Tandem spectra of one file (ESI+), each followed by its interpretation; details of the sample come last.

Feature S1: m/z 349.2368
133.101 100 C10H13+
119.084 94 C9H11+
145.099 88
117.070 83 C9H9+
171.114 83
105.069 73 C8H9+
189.133 71
147.115 62 C11H15+
215.179 60 C16H23+ loss of C5H10O4
161.132 51 C12H17+ loss of C9H16O4
Call: Composition C21H33O4+; not identified further. Confidence 0.98. Retention 5.8 min.

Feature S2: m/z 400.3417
400.344 100 C23H46NO4+ (precursor)
144.102 96 C7H14NO2+
341.269 43 C20H37O4+ loss of C3H9N
373.162 25
355.152 21
151.148 17 C11H19+
145.105 17
123.116 16 C9H15+
342.271 13
257.244 13
Call: Composition C23H46NO4+; not identified further. Confidence 0.98. Retention 6.5 min.

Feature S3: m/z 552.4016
184.073 100
185.078 18
104.107 12 C5H14NO+
482.316 10
552.400 9 C28H59NO7P+ (precursor)
258.112 8
133.099 8
105.110 7
372.018 7
383.865 7
Call: Composition C28H59NO7P+; not identified further. Confidence 0.92. Retention 7.5 min.

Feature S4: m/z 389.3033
179.142 100 C12H19O+
123.080 16 C8H11O+
135.080 14 C9H11O+
107.084 13 C8H11+
145.099 13 C11H13+
133.098 11
147.115 11 C11H15+
137.095 10 C9H13O+
161.136 9
180.142 9
Call: Composition C25H41O3+; not identified further. Confidence 0.94. Retention 8.3 min.

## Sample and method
Species: Acropora yongei
Mass spectrometer: maXis
Study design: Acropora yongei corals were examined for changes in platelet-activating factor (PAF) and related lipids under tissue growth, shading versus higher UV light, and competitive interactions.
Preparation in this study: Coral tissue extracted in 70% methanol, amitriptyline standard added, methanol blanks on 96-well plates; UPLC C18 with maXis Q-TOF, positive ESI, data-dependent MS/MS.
Extract: 70% methanol
Method: C18 UPLC, positive ESI, maXis Q-TOF
Material: coral tissue extract
Data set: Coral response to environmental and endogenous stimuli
